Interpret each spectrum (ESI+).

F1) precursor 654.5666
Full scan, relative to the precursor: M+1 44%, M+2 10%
57.0699	376	C4H9+
69.0698	256	C5H9+
71.0491	788	C4H7O+
71.0855	272	C5H11+
81.0696	372	C6H9+
83.0853	290	C6H11+
85.1010	203	C6H13+
95.0853	399	C7H11+
97.1009	240	C7H13+
109.1009	289	C8H13+
121.1007	191	C9H13+
135.1162	190	C10H15+
355.2832	208	C21H39O4+
381.2985	999	C23H41O4+
383.3147	849	C23H43O4+
395.3149	179	C24H43O4+
409.3304	252	C25H45O4+
549.4861	676	C35H65O4+ loss of C4H11NO2
Call: Lipid: TG 36:1 (C39H72O6, [M+NH4]+). Observed at 1315 s. Energy setting: 30.

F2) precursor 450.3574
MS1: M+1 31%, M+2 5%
60.0809	999	C3H10N+
92.0060	23
92.0117	22
149.0231	87	C8H5O3+
Call: The ion is C27H48NO4+. Observed at 1323 s. Energy setting: 30.

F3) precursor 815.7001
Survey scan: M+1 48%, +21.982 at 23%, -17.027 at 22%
86.0962	89	C5H12N+
124.9997	29
184.0731	999	C5H15NO4P+
Call: Lipid: SM 42:1;O2 (C47H95N2O6P, [M+H]+). Observed at 1333 s. Energy setting: 30.

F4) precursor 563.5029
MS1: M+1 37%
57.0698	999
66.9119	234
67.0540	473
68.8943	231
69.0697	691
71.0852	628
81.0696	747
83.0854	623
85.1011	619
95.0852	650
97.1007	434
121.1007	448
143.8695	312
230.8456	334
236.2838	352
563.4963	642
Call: No annotation. Observed at 1337 s. Energy setting: 30.

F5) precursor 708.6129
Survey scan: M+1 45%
57.0699	376	C4H9+
67.0541	224	C5H7+
69.0698	239	C5H9+
71.0853	184	C5H11+
81.0698	362	C6H9+
83.0852	247	C6H11+
95.0853	388	C7H11+
97.1009	210	C7H13+
109.1009	273	C8H13+
121.1007	309	C9H13+
123.1162	107	C9H15+
127.1113	131	C8H15O+
135.1165	209	C10H15+
155.1432	136	C10H19O+
437.3608	999	C27H49O4+
465.3917	404	C29H53O4+
519.4385	333	C33H59O4+ loss of C10H23NO2
547.4711	232	C35H63O4+ loss of C8H19NO2
Call: triacylglycerol; TG 40:2; C43H78O6; [M+NH4]+. Observed at 1338 s. Energy setting: 30.

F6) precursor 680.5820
67.0542	22
71.0491	33
81.0697	33
83.0853	23
88.1118	999
95.0852	34
97.1008	21
109.1009	20
121.1007	22
310.3093	46	C20H40NO+
381.2982	78	C23H41O4+
383.3120	31
407.3141	28
409.3295	32
575.5021	30
Call: The ion is C41H78NO6+. Likely class: Glycerolipids. Observed at 1324 s. Energy setting: 30.

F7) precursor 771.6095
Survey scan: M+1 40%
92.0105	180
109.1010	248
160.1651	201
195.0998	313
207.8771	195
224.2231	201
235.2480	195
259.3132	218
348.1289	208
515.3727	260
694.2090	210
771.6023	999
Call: Unassigned. Observed at 1318 s. Energy setting: 30.

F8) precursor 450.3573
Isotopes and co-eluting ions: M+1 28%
60.0809	999	C3H10N+
71.0852	29
92.0123	28
149.0229	78	C8H5O3+
Call: The ion is C27H48NO4+. Observed at 1337 s. Energy setting: 30.

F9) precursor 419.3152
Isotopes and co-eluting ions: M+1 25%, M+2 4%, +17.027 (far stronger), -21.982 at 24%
57.0699	553	C4H9+
71.0856	890	C5H11+
85.1010	555	C6H13+
92.0102	316
149.0231	999	C8H5O3+
230.0113	81
Call: The ion is C26H43O4+. Likely class: Benzene and substituted derivatives. Observed at 1328 s. Energy setting: 30.

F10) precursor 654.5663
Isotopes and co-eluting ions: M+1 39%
57.0699	326	C4H9+
69.0698	219	C5H9+
71.0854	346	C5H11+
81.0698	354	C6H9+
83.0854	298	C6H11+
85.1010	200	C6H13+
95.0852	448	C7H11+
97.1010	340	C7H13+
109.1010	251	C8H13+
111.1165	190	C8H15+
121.1008	260	C9H13+
123.1166	201	C9H15+
135.1169	277	C10H15+
353.2666	626	C21H37O4+
355.2845	524	C21H39O4+
381.2990	999	C23H41O4+
383.3157	814	C23H43O4+
577.5162	343	C37H69O4+ loss of C2H7NO2
Call: The ion is C39H76NO6+. Likely class: Glycerolipids. Observed at 1329 s. Energy setting: 30.

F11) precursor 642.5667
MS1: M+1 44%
57.0699	999	C4H9+
67.0540	104	C5H7+
69.0700	242	C5H9+
71.0856	436	C5H11+
81.0698	271	C6H9+
83.0852	149	C6H11+
85.0647	427	C5H9O+
85.1013	257	C6H13+
92.0108	249
95.0851	404	C7H11+
97.1011	147	C7H13+
109.1008	367	C8H13+
123.1167	167	C9H15+
211.2053	188	C14H27O+
369.2993	928	C22H41O4+
383.3164	405
397.3293	827	C24H45O4+
523.4690	617	C33H63O4+ loss of C5H13NO2
Call: Ion formula probably C38H76NO6+. Observed at 1333 s. Energy setting: 30.

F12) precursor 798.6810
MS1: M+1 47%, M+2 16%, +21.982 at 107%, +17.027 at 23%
92.0103	362
250.2526	477	C17H32N+
264.2677	999	C18H34N+
269.9735	110
278.2039	110
695.2576	131
725.3289	115
Call: Level 3: HexCer 41:1;O2 | C47H91NO8 | [M+H]+. Observed at 1332 s. Energy setting: 30.

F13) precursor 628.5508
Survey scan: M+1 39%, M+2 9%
57.0701	244	C4H9+
67.0542	59	C5H7+
69.0700	55	C5H9+
71.0853	237	C5H11+
81.0696	133	C6H9+
83.0853	136	C6H11+
85.1010	164	C6H13+
95.0853	200	C7H11+
97.1015	57	C7H13+
109.1011	116	C8H13+
123.1172	45	C9H15+
137.1324	36
239.2356	100	C16H31O+
341.2695	49
355.2828	999	C21H39O4+
369.3013	58
383.3178	39
551.5012	179	C35H67O4+ loss of C2H7NO2
Call: Likely formula C37H70O6 ([M+NH4]+, ion C37H74NO6+). Likely class: Glycerolipids. Observed at 1328 s. Energy setting: 30.

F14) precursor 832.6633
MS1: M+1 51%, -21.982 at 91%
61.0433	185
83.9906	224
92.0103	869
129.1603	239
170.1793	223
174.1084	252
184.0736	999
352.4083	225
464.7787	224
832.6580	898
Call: Unassigned. Observed at 1319 s. Energy setting: 30.

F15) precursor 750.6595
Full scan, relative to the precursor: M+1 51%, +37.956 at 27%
56.8956	59
57.0702	61	C4H9+
74.0961	620
88.1117	999
102.9578	71
572.3187	66
Call: The ion is best explained as C46H88NO6+. Observed at 1328 s. Energy setting: 30.

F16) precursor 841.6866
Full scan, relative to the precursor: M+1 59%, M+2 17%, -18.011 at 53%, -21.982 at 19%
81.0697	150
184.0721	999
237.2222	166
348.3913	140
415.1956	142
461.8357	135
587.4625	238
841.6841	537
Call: Unknown. Observed at 1330 s. Energy setting: 30.

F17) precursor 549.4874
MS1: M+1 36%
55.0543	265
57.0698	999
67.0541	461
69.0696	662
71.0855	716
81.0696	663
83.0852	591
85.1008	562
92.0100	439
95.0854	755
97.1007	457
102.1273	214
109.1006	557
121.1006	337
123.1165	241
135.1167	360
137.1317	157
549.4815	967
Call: Unassigned. Observed at 1317 s. Energy setting: 30.

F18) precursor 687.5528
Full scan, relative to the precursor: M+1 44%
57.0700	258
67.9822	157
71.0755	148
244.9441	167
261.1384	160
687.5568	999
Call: Unknown. Observed at 1340 s. Energy setting: 30.

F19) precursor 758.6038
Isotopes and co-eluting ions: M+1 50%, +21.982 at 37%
55.0543	118	C4H7+
57.0698	120	C4H9+
69.0700	117	C5H9+
71.0855	154	C5H11+
81.0698	165	C6H9+
92.0074	383
92.0122	189
95.0857	212	C7H11+
135.1162	123	C10H15+
364.2599	162	C18H39NO4P+
395.3544	999	C28H45N+•
655.7848	144
Call: Likely formula C43H84NO7P ([M+H]+, ion C43H85NO7P+). Likely class: Glycerophospholipids. Observed at 1330 s. Energy setting: 30.

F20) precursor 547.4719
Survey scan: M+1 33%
55.0544	477	C4H7+
67.0541	593	C5H7+
69.0697	644	C5H9+
81.0698	987	C6H9+
83.0855	639	C6H11+
92.0074	490
92.0117	445
93.0699	410	C7H9+
95.0853	975	C7H11+
97.1011	612	C7H13+
107.0851	325	C8H11+
109.1006	323	C8H13+
121.1012	599	C9H13+
135.1170	503	C10H15+
143.8398	245
254.3003	262
547.4686	999	C35H63O4+ precursor
Call: The ion is C35H63O4+. Likely class: Glycerolipids. Observed at 1329 s. Energy setting: 30.

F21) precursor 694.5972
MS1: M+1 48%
57.0699	150	C4H9+
67.0542	185	C5H7+
69.0697	269	C5H9+
71.0490	327	C4H7O+
81.0698	290	C6H9+
83.0852	260	C6H11+
93.0697	110	C7H9+
95.0852	336	C7H11+
97.1009	190	C7H13+
102.1274	378
109.1011	189	C8H13+
121.1006	257	C9H13+
135.1165	206	C10H15+
265.2513	140	C18H33O+
395.3154	999	C24H43O4+
409.3303	601	C25H45O4+
423.3453	140	C26H47O4+
589.5161	266	C38H69O4+ loss of C4H11NO2
Call: The ion is C42H80NO6+. Likely class: Glycerolipids. Observed at 1338 s. Energy setting: 30.

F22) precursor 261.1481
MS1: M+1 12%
57.0699	163	C4H9+
71.0855	147	C5H11+ loss of C11H10O3
121.0281	40	C7H5O2+ loss of C9H16O
149.0231	999	C8H5O3+ loss of C8H16
Call: The ion is C16H21O3+. Likely class: Benzene and substituted derivatives. Observed at 1319 s. Energy setting: 30.

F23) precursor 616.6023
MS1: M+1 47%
60.0445	25
82.0648	34
92.0070	75
95.0851	28
218.9657	28
238.2540	51
250.2521	543	C17H32N+
252.2683	122	C17H34N+
264.2684	999	C18H34N+
268.2626	72	C17H34NO+
282.2797	121
293.8308	30
327.3858	29
354.6811	33
Call: Lipid: Cer 41:2;O2 (C41H79NO3, [M+H-H2O]+). Observed at 1320 s. Energy setting: 30.

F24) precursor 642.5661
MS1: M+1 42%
57.0700	441	C4H9+
69.0700	261	C5H9+
71.0855	920	C5H11+
85.1008	422	C6H13+
92.0059	339
92.0116	511
95.0854	617	C7H11+
99.0805	393	C6H11O+
109.1014	539	C8H13+
137.1316	291	C10H17+
139.8459	296
262.2525	999	C18H32N+
276.2686	492	C19H34N+
369.2993	372	C22H41O4+
383.3153	895	C23H43O4+
397.3289	974	C24H45O4+
509.4540	640	C32H61O4+ loss of C6H15NO2
Call: The ion is C38H76NO6+. Likely class: Glycerolipids. Observed at 1326 s. Energy setting: 30.

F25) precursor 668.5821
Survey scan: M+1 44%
57.0699	865	C4H9+
67.0542	284	C5H7+
69.0698	274	C5H9+
71.0854	544	C5H11+
81.0699	427	C6H9+
83.0852	392	C6H11+
85.0646	490	C5H9O+
95.0852	495	C7H11+
97.1010	280	C7H13+
99.0803	314	C6H11O+
109.1009	315	C8H13+
121.1006	256	C9H13+
123.1168	243	C9H15+
395.3156	999	C24H43O4+
397.3290	979	C24H45O4+
409.3300	399	C25H45O4+
535.4716	345	C34H63O4+ loss of C6H15NO2
549.4849	585	C35H65O4+ loss of C5H13NO2
Call: Level 3: TG 37:1 | C40H74O6 | [M+NH4]+. Observed at 1331 s. Energy setting: 30.

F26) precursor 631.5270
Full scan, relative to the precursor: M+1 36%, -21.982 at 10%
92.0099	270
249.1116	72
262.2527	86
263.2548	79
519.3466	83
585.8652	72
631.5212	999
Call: No confident match or formula. Observed at 1314 s. Energy setting: 30.

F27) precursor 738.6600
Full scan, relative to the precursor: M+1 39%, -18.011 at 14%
85.1011	114	C6H13+
88.1118	999
102.1274	542
194.2362	78
396.9504	79
Call: Level 4: C45H88NO6+. Observed at 1327 s. Energy setting: 30.

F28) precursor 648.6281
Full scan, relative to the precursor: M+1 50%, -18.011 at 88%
71.0856	29
72.0252	29
81.0699	33
92.0111	67
93.0360	29
143.8702	32
252.2680	102	C17H34N+
253.2719	73
264.2676	999	C18H34N+
265.2708	758
267.9608	31
282.2779	142	C18H36NO+
283.2825	105
578.8474	39
582.6506	37
Call: Level 3: Cer 18:1;O2/24:1 | C42H81NO3 | [M+H]+. Observed at 1338 s. Energy setting: 30.

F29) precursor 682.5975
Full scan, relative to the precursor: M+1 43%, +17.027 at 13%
57.0700	456	C4H9+
60.0809	422
67.0541	309	C5H7+
71.0854	281	C5H11+
81.0696	536	C6H9+
83.0855	397	C6H11+
85.1008	340	C6H13+
88.1118	586
92.0066	300
92.0112	389
95.0853	972	C7H11+
109.1011	346	C8H13+
155.1424	413	C10H19O+
271.8076	241
411.3448	999	C25H47O4+
465.3922	688	C29H53O4+
479.4111	266
493.4219	941
Call: The ion is C41H80NO6+. Likely class: Glycerolipids. Observed at 1335 s. Energy setting: 30.

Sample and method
Sample origin: Mus musculus
Acquired on: Thermo Q Exactive Orbitrap
Sample: time: 96 h; strain: 3T3-L1; material: differentiated adipocytes (cultured cells); genotype: wild type; treatment: odd-chain fatty acid mix (FA 15:0, FA 17:0); dose: 100 uM
Study: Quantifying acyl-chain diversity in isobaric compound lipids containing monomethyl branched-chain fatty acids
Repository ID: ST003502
